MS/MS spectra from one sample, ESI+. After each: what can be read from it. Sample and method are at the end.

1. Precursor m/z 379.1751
145.1010 32 C11H13+
157.1012 51 C12H13+
159.1172 32 C12H15+
171.1170 42 C13H15+
173.0962 37 C12H13O+
185.0960 45 C13H13O+ (loss of C7H14O6)
199.1126 36 C14H15O+ (loss of C6H12O6)
213.1281 47 C15H17O+ (loss of C5H10O6)
227.1067 53 C15H15O2+ (loss of C5H12O5)
231.1377 33 C15H19O2+ (loss of C5H8O5)
241.1224 67 C16H17O2+ (loss of C4H10O5)
245.1169 34 C15H17O3+ (loss of C5H10O4)
255.1388 45 C17H19O2+ (loss of C3H8O5)
259.1334 48 C16H19O3+ (loss of C4H8O4)
269.1179 52 C17H17O3+ (loss of C3H10O4)
273.1490 47 C17H21O3+ (loss of C3H6O4)
283.1335 36 C18H19O3+ (loss of C2H8O4)
287.1286 59 C17H19O4+ (loss of C3H8O3)
301.1440 79 C18H21O4+ (loss of C2H6O3)
301.1802 36 C19H25O3+ (loss of CH2O4)
305.1388 37 C17H21O5+ (loss of C3H6O2)
319.1542 59 C18H23O5+ (loss of C2H4O2)
329.1391 37 C19H21O5+ (loss of CH6O2)
329.1759 33
333.1701 33 C19H25O5+ (loss of CH2O2)
347.1492 51 C19H23O6+ (loss of CH4O)
361.1648 66 C20H25O6+ (loss of H2O)
379.1742 100 precursor
Best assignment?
Likely formula C20H26O7 ([M+H]+, ion C20H27O7+). It comes off at 8.1 min.

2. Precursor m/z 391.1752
149.0235 100 C8H5O3+
167.0341 10 C8H7O4+
197.1331 7 C15H17+ (loss of C6H10O7)
209.1330 6 C16H17+ (loss of C5H10O7)
211.1119 8 C15H15O+ (loss of C6H12O6)
225.1282 8 C16H17O+ (loss of C5H10O6)
229.1228 6 C15H17O2+ (loss of C6H10O5)
239.1444 7
243.1378 7 C16H19O2+ (loss of C5H8O5)
253.1221 9 C17H17O2+ (loss of C4H10O5)
257.1550 7
267.1386 7 C18H19O2+ (loss of C3H8O5)
271.1333 8 C17H19O3+ (loss of C4H8O4)
281.1180 6 C18H17O3+ (loss of C3H10O4)
281.1511 6
285.1493 9 C18H21O3+ (loss of C3H6O4)
295.1339 6 C19H19O3+ (loss of C2H8O4)
299.1281 9 C18H19O4+ (loss of C3H8O3)
299.1641 7 C19H23O3+ (loss of C2H4O4)
313.1437 13 C19H21O4+ (loss of C2H6O3)
313.1802 7 C20H25O3+ (loss of CH2O4)
331.1546 10 C19H23O5+ (loss of C2H4O2)
341.1378 8 C20H21O5+ (loss of CH6O2)
345.1696 6 C20H25O5+ (loss of CH2O2)
359.1499 9 C20H23O6+ (loss of CH4O)
373.1605 6
373.2059 7
391.1732 29 precursor
Identity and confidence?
Likely formula C21H26O7 ([M+H]+, ion C21H27O7+). It comes off at 8.1 min.

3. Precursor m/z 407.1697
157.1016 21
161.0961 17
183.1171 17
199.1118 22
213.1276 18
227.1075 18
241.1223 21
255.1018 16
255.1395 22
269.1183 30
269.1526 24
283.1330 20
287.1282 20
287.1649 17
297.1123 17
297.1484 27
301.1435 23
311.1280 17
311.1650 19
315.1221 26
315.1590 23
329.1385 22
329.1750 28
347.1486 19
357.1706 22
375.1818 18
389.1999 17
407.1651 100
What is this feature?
No confident match or formula. It comes off at 8.2 min.

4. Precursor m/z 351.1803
119.0859 41 C9H11+
157.1012 46 C12H13+ (loss of C7H14O6)
159.1169 52 C12H15+ (loss of C7H12O6)
171.1169 62 C13H15+ (loss of C6H12O6)
185.0966 42 C13H13O+ (loss of C6H14O5)
185.1329 51 C14H17+ (loss of C5H10O6)
203.1064 44 C13H15O2+ (loss of C6H12O4)
213.0916 44
213.1274 52 C15H17O+ (loss of C4H10O5)
217.1227 46 C14H17O2+ (loss of C5H10O4)
227.1433 42 C16H19O+ (loss of C3H8O5)
231.1019 65 C14H15O3+ (loss of C5H12O3)
231.1381 51 C15H19O2+ (loss of C4H8O4)
241.1231 50 C16H17O2+ (loss of C3H10O4)
245.1165 57 C15H17O3+ (loss of C4H10O3)
245.1537 51 C16H21O2+ (loss of C3H6O4)
255.1382 50 C17H19O2+ (loss of C2H8O4)
259.1333 59 C16H19O3+ (loss of C3H8O3)
273.1128 42 C16H17O4+ (loss of C3H10O2)
273.1488 100 C17H21O3+ (loss of C2H6O3)
287.1641 40 C18H23O3+ (loss of CH2O2 + H2O)
287.2007 45
291.1596 58 C17H23O4+ (loss of C2H4O2)
301.1436 58 C18H21O4+ (loss of CH6O2)
305.1746 44 C18H25O4+ (loss of CH2O2)
315.1955 40
319.1543 50 C18H23O5+ (loss of CH4O)
333.1696 61 C19H25O5+ (loss of H2O)
Which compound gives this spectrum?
Likely formula C19H26O6 ([M+H]+, ion C19H27O6+). It comes off at 8.2 min.

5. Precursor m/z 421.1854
161.0960 18 C11H13O+
171.1169 16 C13H15+
189.0927 18
223.1122 18 C16H15O+ (loss of C6H14O7)
227.1078 22
229.1227 16 C15H17O2+ (loss of C7H12O6)
241.1221 29 C16H17O2+ (loss of C6H12O6)
255.1383 23 C17H19O2+ (loss of C5H10O6)
265.1223 17
269.1208 21
283.1333 33 C18H19O3+ (loss of C4H10O5)
297.1484 21 C19H21O3+ (loss of C3H8O5)
301.1442 19 C18H21O4+ (loss of C4H8O4)
311.1276 20 C19H19O4+ (loss of C3H10O4)
311.1644 17 C20H23O3+ (loss of C2H6O5)
315.1223 16 C18H19O5+ (loss of C4H10O3)
315.1585 16 C19H23O4+ (loss of C3H6O4)
325.1433 19 C20H21O4+ (loss of C2H8O4)
329.1388 28 C19H21O5+ (loss of C3H8O3)
343.1542 33 C20H23O5+ (loss of C2H6O3)
343.1904 18 C21H27O4+ (loss of CH2O4)
361.1644 20 C20H25O6+ (loss of C2H4O2)
371.1491 16 C21H23O6+ (loss of CH6O2)
371.1871 18
389.1560 21
389.2032 17
403.1696 20
421.1867 100 precursor
What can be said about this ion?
Composition C22H29O8+; not identified further. It comes off at 8.2 min.

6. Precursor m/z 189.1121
79.0544 2
83.0857 100 C6H11+ (loss of C3H6O4)
93.0699 5 C7H9+ (loss of C2H8O4)
95.0492 1
95.0856 3
97.0648 2
101.0962 1
111.0805 65 C7H11O+ (loss of C2H6O3)
121.0649 4 C8H9O+ (loss of CH8O3)
125.0962 3
129.0910 6 C7H13O2+ (loss of C2H4O2)
139.0754 24 C8H11O2+ (loss of CH6O2)
143.1067 10 C8H15O2+ (loss of CH2O2)
157.0860 26 C8H13O3+ (loss of CH4O)
171.1015 2
175.0965 3
189.1122 29 precursor
What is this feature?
Composition C9H17O4+; not identified further. It comes off at 8.2 min.

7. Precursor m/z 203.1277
79.0544 2
83.0857 100 C6H11+ (loss of C4H8O4)
93.0699 6 C7H9+ (loss of C3H10O4)
95.0493 2
95.0855 3
97.0648 3
101.0961 1
111.0805 79 C7H11O+ (loss of C3H8O3)
121.0649 5 C8H9O+ (loss of C2H10O3)
125.0961 5 C8H13O+ (loss of C2H6O3)
129.0911 7 C7H13O2+ (loss of C3H6O2)
132.0436 2
139.0520 7
139.0754 39 C8H11O2+ (loss of C2H8O2)
143.1068 15 C8H15O2+ (loss of C2H4O2)
148.0569 7
157.0861 37 C8H13O3+ (loss of C2H6O)
161.0962 1
171.1019 3
175.0758 1
175.1115 2
189.1122 68 C9H17O4+ (loss of CH2)
Identity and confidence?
Likely formula C10H18O4 ([M+H]+, ion C10H19O4+). It comes off at 8.2 min.
Ranked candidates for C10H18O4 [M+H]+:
  8-ethoxy-8-oxooctanoic acid, CCOC(=O)CCCCCCC(=O)O 0.18
  Dimethyl suberate, COC(=O)CCCCCCC(=O)OC 0.13
  Sebacic acid, O=C(O)CCCCCCCCC(=O)O 0.09
  COC(=O)CCCCCCCC(=O)O 0.08
  not listed 0.52

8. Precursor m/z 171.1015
79.0544 5 C6H7+ (loss of C3H8O3)
83.0492 4 C5H7O+ (loss of C4H8O2)
83.0857 100 C6H11+ (loss of C3H4O3)
88.9526 8
89.0709 6
91.0540 3
93.0699 20 C7H9+ (loss of C2H6O3)
95.0856 7 C7H11+ (loss of C2H4O3)
97.0076 12
97.0649 10 C6H9O+ (loss of C3H6O2)
100.1120 10
111.0442 8 C6H7O2+ (loss of C3H8O)
111.0805 36 C7H11O+ (loss of C2H4O2)
115.0543 5
120.0235 7
121.0650 9 C8H9O+ (loss of CH6O2)
124.9738 3
125.0961 12 C8H13O+ (loss of CH2O2)
128.0621 15
129.0697 4
130.0080 5
139.0389 5
139.0753 7 C8H11O2+ (loss of CH4O)
141.0695 5
143.0857 27
148.0186 15
156.0935 29
157.0857 10 C8H13O3+ (loss of CH2)
Which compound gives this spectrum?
Composition C9H15O3+; not identified further. It comes off at 8.2 min.

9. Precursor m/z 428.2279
213.1280 49 C15H17O+
215.1429 29 C15H19O+
227.1438 34 C16H19O+
231.1017 25 C14H15O3+ (loss of C7H19NO5)
241.1223 39
255.1380 51
259.0984 28
259.1332 43
273.1485 54
283.1333 38 C18H19O3+ (loss of C3H15NO5)
287.1646 38 C18H23O3+ (loss of C3H11NO5)
301.1440 68 C18H21O4+ (loss of C3H13NO4)
305.1387 29
315.1600 100 C19H23O4+ (loss of C2H11NO4)
319.1179 30
319.1540 60 C18H23O5+ (loss of C3H11NO3)
329.1389 32 C19H21O5+ (loss of C2H13NO3)
333.1703 88 C19H25O5+ (loss of C2H9NO3)
343.1543 29 C20H23O5+ (loss of CH11NO3)
347.1500 31 C19H23O6+ (loss of C2H11NO2)
347.1858 35 C20H27O5+ (loss of CH7NO3)
351.1411 32
351.1800 35 C19H27O6+ (loss of C2H7NO2)
361.1647 58 C20H25O6+ (loss of CH9NO2)
379.1378 28
379.1788 67
393.1924 59 C21H29O7+ (loss of H2O + NH3)
411.2014 25 C21H31O8+ (loss of NH3)
Identity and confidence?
Likely formula C21H30O8 ([M+NH4]+, ion C21H34NO8+). It comes off at 8.3 min.

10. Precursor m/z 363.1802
145.1013 30 C11H13+
157.1009 38 C12H13+
171.1167 34 C13H15+ (loss of C7H12O6)
173.0958 30 C12H13O+ (loss of C8H14O5)
183.1166 32 C14H15+ (loss of C6H12O6)
197.0963 31 C14H13O+ (loss of C6H14O5)
197.1325 38 C15H17+ (loss of C5H10O6)
201.0907 30 C13H13O2+ (loss of C7H14O4)
211.1113 37 C15H15O+ (loss of C5H12O5)
215.1065 31 C14H15O2+ (loss of C6H12O4)
225.1273 39 C16H17O+ (loss of C4H10O5)
229.1227 46 C15H17O2+ (loss of C5H10O4)
239.1427 34 C17H19O+ (loss of C3H8O5)
243.1380 53 C16H19O2+ (loss of C4H8O4)
257.1171 33 C16H17O3+ (loss of C4H10O3)
257.1538 50 C17H21O2+ (loss of C3H6O4)
267.1382 37 C18H19O2+ (loss of C2H8O4)
271.1329 44 C17H19O3+ (loss of C3H8O3)
285.1489 81 C18H21O3+ (loss of C2H6O3)
285.1841 31 C19H25O2+ (loss of CH2O4)
299.1647 43 C19H23O3+ (loss of CH2O2 + H2O)
303.1589 49 C18H23O4+ (loss of C2H4O2)
313.1434 38 C19H21O4+ (loss of CH6O2)
313.1805 30
317.1748 42 C19H25O4+ (loss of CH2O2)
331.1537 56 C19H23O5+ (loss of CH4O)
345.1702 46 C20H25O5+ (loss of H2O)
363.1806 100 precursor
What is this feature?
Composition C20H27O6+; not identified further. It comes off at 8.3 min.

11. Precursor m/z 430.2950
93.0700 21 C7H9+
95.0491 25 C6H7O+
96.0808 88 C6H10N+
107.0857 17 C8H11+
109.0648 24 C7H9O+
109.1014 17 C8H13+
112.0758 89 C6H10NO+
119.0856 18 C9H11+
121.0649 17 C8H9O+
121.1014 16 C9H13+
145.1014 18 C11H13+
171.1172 17 C13H15+
215.1066 17 C14H15O2+
233.1168 19 C14H17O3+ (loss of C12H23NO)
243.1024 28 C15H15O3+ (loss of C11H25NO)
261.1129 16 C15H17O4+ (loss of C11H23N)
275.1276 24 C16H19O4+ (loss of C10H21N)
293.1393 19
303.1227 32
321.1339 27
335.1494 29
349.1270 23
353.1609 25
363.1419 23
363.1820 18
381.1523 27
395.1689 19
430.2949 100 precursor
Annotation?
Composition C26H40NO4+; not identified further. It comes off at 8.3 min.

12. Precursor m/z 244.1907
79.0543 2
81.0700 8 C6H9+ (loss of C7H17NO3)
83.0856 9 C6H11+ (loss of C7H15NO3)
85.0649 1
93.0699 7 C7H9+ (loss of C6H17NO3)
95.0855 4
97.0648 4 C6H9O+ (loss of C7H17NO2)
97.1011 2
100.0756 1
107.0854 6 C8H11+ (loss of C5H15NO3)
109.1011 3
111.0804 4
114.0913 2
121.1011 5 C9H13+ (loss of C4H13NO3)
123.1167 1
135.1167 2
149.1325 30 C11H17+ (loss of C2H9NO3)
159.1168 6 C12H15+ (loss of CH11NO3)
166.1590 23 C11H20N+ (loss of C2H6O3)
167.1430 15 C11H19O+ (loss of C2H7NO2)
177.1273 4 C12H17O+ (loss of CH9NO2)
184.1695 6 C11H22NO+ (loss of C2H4O2)
194.1538 5 C12H20NO+ (loss of CH6O2)
195.1378 2
199.1691 1
212.1644 100 C12H22NO2+ (loss of CH4O)
213.1485 2
244.1904 2 precursor
What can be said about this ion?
Likely formula C13H25NO3 ([M+H]+, ion C13H26NO3+). It comes off at 8.3 min.

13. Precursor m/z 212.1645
79.0544 7 C6H7+ (loss of C6H15NO2)
81.0700 26 C6H9+ (loss of C6H13NO2)
83.0857 37 C6H11+ (loss of C6H11NO2)
85.0649 4 C5H9O+ (loss of C7H13NO)
86.0601 5 C4H8NO+ (loss of C8H14O)
93.0699 27 C7H9+ (loss of C5H13NO2)
95.0855 12 C7H11+ (loss of C5H11NO2)
96.0808 5 C6H10N+ (loss of C6H12O2)
97.0648 13 C6H9O+ (loss of C6H13NO)
97.1012 5 C7H13+ (loss of C5H9NO2)
100.0757 10 C5H10NO+ (loss of C7H12O)
107.0855 24 C8H11+ (loss of C4H11NO2)
109.1013 8 C8H13+ (loss of C4H9NO2)
110.0965 5 C7H12N+ (loss of C5H10O2)
111.0804 13 C7H11O+ (loss of C5H11NO)
114.0914 9 C6H12NO+ (loss of C6H10O)
121.1012 16 C9H13+ (loss of C3H9NO2)
124.1123 4 C8H14N+ (loss of C4H8O2)
125.1325 4
135.1169 7 C10H15+ (loss of C2H7NO2)
149.1325 65 C11H17+ (loss of CH5NO2)
159.1169 10 C12H15+ (loss of 2 H2O + NH3)
166.1591 93 C11H20N+ (loss of CH2O2)
167.1431 20 C11H19O+ (loss of CH3NO)
177.1275 5 C12H17O+ (loss of H2O + NH3)
184.1696 11 C11H22NO+ (loss of CO)
194.1538 8 C12H20NO+ (loss of H2O)
212.1646 100 precursor
Which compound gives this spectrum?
Composition C12H22NO2+; not identified further. It comes off at 8.3 min.

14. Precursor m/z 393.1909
171.1162 43 C13H15+
173.0962 36 C12H13O+
183.1164 37 C14H15+
185.0956 37 C13H13O+
199.1123 38 C14H15O+ (loss of C7H14O6)
213.0921 44 C14H13O2+ (loss of C7H16O5)
213.1276 45 C15H17O+ (loss of C6H12O6)
227.1072 52 C15H15O2+ (loss of C6H14O5)
227.1429 44 C16H19O+ (loss of C5H10O6)
241.1226 76 C16H17O2+ (loss of C5H12O5)
255.1386 71 C17H19O2+ (loss of C4H10O5)
269.1175 42
269.1527 44
273.1132 38 C16H17O4+ (loss of C5H12O3)
273.1491 57 C17H21O3+ (loss of C4H8O4)
283.1333 66 C18H19O3+ (loss of C3H10O4)
287.1646 49 C18H23O3+ (loss of C3H6O4)
297.1490 45 C19H21O3+ (loss of C2H8O4)
301.1438 58 C18H21O4+ (loss of C3H8O3)
315.1597 83 C19H23O4+ (loss of C2H6O3)
319.1548 37 C18H23O5+ (loss of C3H6O2)
329.1449 35
329.1711 36
333.1704 62 C19H25O5+ (loss of C2H4O2)
343.1541 58 C20H23O5+ (loss of CH6O2)
361.1649 65 C20H25O6+ (loss of CH4O)
375.1806 62 C21H27O6+ (loss of H2O)
393.1918 100 precursor
Annotation?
Likely formula C21H28O7 ([M+H]+, ion C21H29O7+). It comes off at 8.3 min.

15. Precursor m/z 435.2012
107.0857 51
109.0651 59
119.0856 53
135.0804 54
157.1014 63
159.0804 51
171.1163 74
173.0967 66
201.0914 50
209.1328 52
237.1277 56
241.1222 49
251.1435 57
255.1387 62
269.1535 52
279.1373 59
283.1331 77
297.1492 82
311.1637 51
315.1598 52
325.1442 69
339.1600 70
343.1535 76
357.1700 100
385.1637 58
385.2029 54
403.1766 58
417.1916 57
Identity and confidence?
No annotation. It comes off at 8.4 min.

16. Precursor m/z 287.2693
88.0758 2
226.2167 100 C14H28NO+ (loss of C2H7NO)
270.2429 14 C16H32NO2+ (loss of NH3)
287.2694 19 precursor
Identity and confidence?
Likely formula C16H34N2O2 ([M+H]+, ion C16H35N2O2+). It comes off at 8.4 min.
Ranked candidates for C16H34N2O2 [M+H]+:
  N-[2-(2-hydroxyethylamino)ethyl]dodecanamide, CCCCCCCCCCCC(=O)NCCNCCO 0.23
  not listed 0.77

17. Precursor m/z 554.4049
81.0700 2 C6H9+
95.0856 7 C7H11+
97.0648 3 C6H9O+
105.0699 3 C8H9+
107.0856 4 C8H11+
109.1014 3 C8H13+
110.0966 4 C7H12N+
119.0857 3 C9H11+
121.1015 4 C9H13+
133.1008 3 C10H13+
138.0913 3 C8H12NO+
147.1165 3 C11H15+
156.1019 13 C8H14NO2+
159.1170 2 C12H15+
175.1484 2 C13H19+
238.1800 8 C14H24NO2+
284.2214 3 C16H30NO3+
294.2063 4 C17H28NO3+
312.2162 13 C17H30NO4+
426.3387 2
444.3460 7 C28H46NO3+ (loss of C3H10O4)
462.3576 8 C28H48NO4+ (loss of C3H8O3)
480.3690 5 C28H50NO5+ (loss of C3H6O2)
487.1969 2
500.3764 5
518.3832 17 C31H52NO5+ (loss of 2 H2O)
536.3945 20 C31H54NO6+ (loss of H2O)
554.4055 100 precursor
What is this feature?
Likely formula C31H55NO7 ([M+H]+, ion C31H56NO7+). It comes off at 8.5 min.

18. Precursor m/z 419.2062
119.0856 28 C9H11+
135.0803 29 C9H11O+
157.1013 33 C12H13+
159.1167 25 C12H15+
173.0961 26 C12H13O+
183.1171 31 C14H15+
201.0910 28 C13H13O2+
209.1324 28 C16H17+
211.1125 33 C15H15O+
213.0910 29 C14H13O2+
213.1276 26 C15H17O+
225.1283 28 C16H17O+ (loss of C7H14O6)
239.1432 28 C17H19O+ (loss of C6H12O6)
253.1220 32 C17H17O2+ (loss of C6H14O5)
267.1383 27 C18H19O2+ (loss of C5H12O5)
281.1532 35 C19H21O2+ (loss of C4H10O5)
285.1491 26 C18H21O3+ (loss of C5H10O4)
295.1678 37
299.1632 26
309.1475 26
341.1383 28 C20H21O5+ (loss of C3H10O2)
341.1750 53 C21H25O4+ (loss of C2H6O3)
345.1699 27 C20H25O5+ (loss of C3H6O2)
359.1852 36 C21H27O5+ (loss of C2H4O2)
369.1682 29
387.1803 31 C22H27O6+ (loss of CH4O)
401.1970 34 C23H29O6+ (loss of H2O)
419.2085 100 precursor
What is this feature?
Composition C23H31O7+; not identified further. It comes off at 8.5 min.

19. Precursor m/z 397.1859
93.0698 21 C7H9+
119.0856 20 C9H11+
133.1012 25 C10H13+
159.0809 26 C11H11O+
167.0705 22 C9H11O3+
173.0962 27 C12H13O+
175.1118 19 C12H15O+
185.0961 22 C13H13O+
189.0910 20 C12H13O2+
199.1120 26 C14H15O+ (loss of C6H14O7)
203.1073 26 C13H15O2+ (loss of C7H14O6)
213.0910 19 C14H13O2+ (loss of C6H16O6)
213.1280 22 C15H17O+ (loss of C5H12O7)
217.1220 26 C14H17O2+ (loss of C6H12O6)
227.1064 28
231.1018 23 C14H15O3+ (loss of C6H14O5)
231.1378 25 C15H19O2+ (loss of C5H10O6)
241.1230 21
245.1169 40 C15H17O3+ (loss of C5H12O5)
259.1335 36 C16H19O3+ (loss of C4H10O5)
269.1178 25 C17H17O3+ (loss of C3H12O5)
273.1126 22
287.1286 42 C17H19O4+ (loss of C3H10O4)
305.1383 34 C17H21O5+ (loss of C3H8O3)
315.1230 23 C18H19O5+ (loss of C2H10O3)
319.1546 32 C18H23O5+ (loss of C2H6O3)
347.1496 25 C19H23O6+ (loss of CH6O2)
397.1854 100 precursor
What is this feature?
Likely formula C20H28O8 ([M+H]+, ion C20H29O8+). It comes off at 8.6 min.

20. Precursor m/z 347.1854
81.0702 23 C6H9+
119.0856 22 C9H11+
133.1015 22 C10H13+
157.1014 26 C12H13+ (loss of C8H14O5)
159.1168 25 C12H15+ (loss of C8H12O5)
171.1169 32 C13H15+ (loss of C7H12O5)
183.1171 22 C14H15+ (loss of C6H12O5)
185.1327 26 C14H17+ (loss of C6H10O5)
199.1119 34 C14H15O+ (loss of C6H12O4)
201.1275 22 C14H17O+ (loss of C6H10O4)
209.0964 23
213.1281 28 C15H17O+ (loss of C5H10O4)
227.1075 42 C15H15O2+ (loss of C5H12O3)
227.1425 37 C16H19O+ (loss of C4H8O4)
241.1224 22 C16H17O2+ (loss of C4H10O3)
241.1604 25
255.1382 28 C17H19O2+ (loss of C3H8O3)
269.1537 46 C18H21O2+ (loss of C2H6O3)
273.1489 23 C17H21O3+ (loss of C3H6O2)
283.1694 27 C19H23O2+ (loss of CH2O2 + H2O)
287.1286 34 C17H19O4+ (loss of C3H8O)
287.1646 43 C18H23O3+ (loss of C2H4O2)
297.1486 22 C19H21O3+ (loss of CH6O2)
301.1805 28 C19H25O3+ (loss of CH2O2)
315.1242 25
315.1600 30 C19H23O4+ (loss of CH4O)
329.1753 41 C20H25O4+ (loss of H2O)
347.1855 100 precursor
What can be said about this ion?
Composition C20H27O5+; not identified further. It comes off at 8.7 min.

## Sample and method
Source given for the study: environmental samples
Mass spectrometer: Q Exactive
Study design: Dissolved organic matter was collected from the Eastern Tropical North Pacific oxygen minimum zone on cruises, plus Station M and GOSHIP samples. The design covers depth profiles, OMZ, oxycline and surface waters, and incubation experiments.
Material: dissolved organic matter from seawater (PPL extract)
Extract: solid phase extraction (PPL), methanol
Method: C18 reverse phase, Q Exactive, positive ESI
Title: Lab ETNP 2017 and 2018
